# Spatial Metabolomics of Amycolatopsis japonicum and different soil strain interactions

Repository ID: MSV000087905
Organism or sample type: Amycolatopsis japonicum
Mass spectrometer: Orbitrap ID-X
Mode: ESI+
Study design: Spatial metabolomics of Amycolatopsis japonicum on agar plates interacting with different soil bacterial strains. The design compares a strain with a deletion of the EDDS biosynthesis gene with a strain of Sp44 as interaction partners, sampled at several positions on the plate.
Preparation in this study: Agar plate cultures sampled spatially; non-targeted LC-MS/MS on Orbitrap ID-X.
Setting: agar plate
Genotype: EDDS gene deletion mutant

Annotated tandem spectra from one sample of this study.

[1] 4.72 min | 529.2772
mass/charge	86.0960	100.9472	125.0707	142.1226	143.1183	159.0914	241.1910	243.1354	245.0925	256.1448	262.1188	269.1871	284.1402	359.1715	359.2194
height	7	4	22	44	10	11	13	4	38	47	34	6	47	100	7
ann	C5H12N+	-	C6H9N2O+	C8H16NO+	C7H15N2O+	C10H11N2+	C13H25N2O2+	C12H15N6+	C13H13N2O3+	C15H18N3O+	C13H16N3O3+	-	C18H20O3+•	C18H23N4O4+	C18H27N6O2+
Call: Ion C26H37N6O6+, likely [M+H]+ of C26H36N6O6; structure open. Likely class: Polypeptides. Estimated probability 0.99.
Ranked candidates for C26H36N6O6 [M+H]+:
- CCC(C)C(NC(=O)CN)C(=O)N1CCCC1C(=O)NC(Cc1c[nH]c2ccccc12)C(=O)NCC(=O)O (in silico) (0.07)
- CC(C)CC(NC(=O)CN)C(=O)N1CCCC1C(=O)NC(Cc1c[nH]c2ccccc12)C(=O)NCC(=O)O (in silico) (0.07)
- none of these (0.86)

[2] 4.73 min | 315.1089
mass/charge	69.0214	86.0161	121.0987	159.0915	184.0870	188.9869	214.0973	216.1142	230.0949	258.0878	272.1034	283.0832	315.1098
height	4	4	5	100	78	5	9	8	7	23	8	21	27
ann	-	-	-	C10H11N2+	C11H10N3+	-	C12H12N3O+	-	-	C13H12N3O3+ (loss of C2H3NO)	C14H14N3O3+ (loss of HNCO)	C14H11N4O3+ (loss of CH4O)	C15H15N4O4+ (precursor)
Call: Ion C15H15N4O4+, likely [M+H]+ of C15H14N4O4; structure open. Likely class: Pteridines and derivatives. Estimated probability 0.95.

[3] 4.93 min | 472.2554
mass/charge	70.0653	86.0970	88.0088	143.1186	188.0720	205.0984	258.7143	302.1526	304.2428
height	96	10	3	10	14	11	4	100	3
ann	C4H8N+	C5H12N+	-	C7H15N2O+	-	-	-	C21H20NO+	-
Call: Ion C24H34N5O5+, likely [M+H]+ of C24H33N5O5; structure open. Estimated probability 1.00.
Ranked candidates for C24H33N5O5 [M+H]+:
- CCC(C)C(NC(=O)CN)C(=O)N1CCCC1C(=O)NC(Cc1c[nH]c2ccccc12)C(=O)O (in silico) (0.13)
- CC(C)CC(NC(=O)CN)C(=O)N1CCCC1C(=O)NC(Cc1c[nH]c2ccccc12)C(=O)O (in silico) (0.09)
- none of these (0.78)

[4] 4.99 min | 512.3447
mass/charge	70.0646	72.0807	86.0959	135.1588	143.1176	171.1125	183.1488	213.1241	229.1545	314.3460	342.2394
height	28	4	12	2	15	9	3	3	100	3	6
ann	C4H8N+	C4H10N+	C5H12N+	-	C7H15N2O+	C8H15N2O2+	-	-	C11H21N2O3+	-	-
Call: Ion C25H46N5O6+, likely [M+H]+ of C25H45N5O6; structure open. Estimated probability 0.98.

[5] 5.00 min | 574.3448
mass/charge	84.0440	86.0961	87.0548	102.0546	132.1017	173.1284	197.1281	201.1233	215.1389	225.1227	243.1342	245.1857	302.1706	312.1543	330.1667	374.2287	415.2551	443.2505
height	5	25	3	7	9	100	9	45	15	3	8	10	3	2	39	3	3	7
ann	C4H6NO+	C5H12N+	-	C4H8NO2+	C6H14NO2+	C8H17N2O2+	C10H17N2O2+	C9H17N2O3+	C10H19N2O3+	-	C11H19N2O4+	C12H25N2O3+	-	-	-	-	-	-
Call: Ion C26H48N5O9+, likely [M+H]+ of C26H47N5O9; structure open. Likely class: Carboxylic acids and derivatives. Estimated probability 0.99.

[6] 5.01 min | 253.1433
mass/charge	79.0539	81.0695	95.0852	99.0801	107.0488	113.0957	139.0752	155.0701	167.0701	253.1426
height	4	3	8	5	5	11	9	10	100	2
ann	-	-	C7H11+	C6H11O+	C7H7O+	C7H13O+	C8H11O2+	C8H11O3+ (loss of C6H10O)	C9H11O3+ (loss of C5H10O)	C14H21O4+ (precursor)
Call: Ion C14H21O4+, likely [M+H]+ of C14H20O4; structure open. Estimated probability 0.89.

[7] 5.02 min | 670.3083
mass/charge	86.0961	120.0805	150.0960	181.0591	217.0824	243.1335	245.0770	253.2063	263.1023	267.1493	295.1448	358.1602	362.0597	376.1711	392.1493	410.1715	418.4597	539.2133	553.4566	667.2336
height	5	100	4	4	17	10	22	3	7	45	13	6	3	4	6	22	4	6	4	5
ann	C5H12N+	C8H10N+	-	-	C8H13N2O5+	C11H19N2O4+	C9H13N2O6+	-	C13H15N2O4+	C17H19N2O+	C18H19N2O2+	C15H24N3O7+	-	C15H26N3O8+	C23H22NO5+	C22H24N3O5+	-	C27H31N4O8+	-	-
Call: Ion C33H44N5O10+, likely [M+H]+ of C33H43N5O10; structure open. Likely class: Carboxylic acids and derivatives. Estimated probability 0.99.

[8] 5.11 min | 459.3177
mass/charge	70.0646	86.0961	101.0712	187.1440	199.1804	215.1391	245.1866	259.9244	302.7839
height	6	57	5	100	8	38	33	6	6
ann	C4H8N+	C5H12N+	C4H9N2O+	C9H19N2O2+	C11H23N2O+	C10H19N2O3+	C12H25N2O3+	-	-
Call: Ion C22H43N4O6+, likely [M+H]+ of C22H42N4O6; structure open. Estimated probability 0.98.
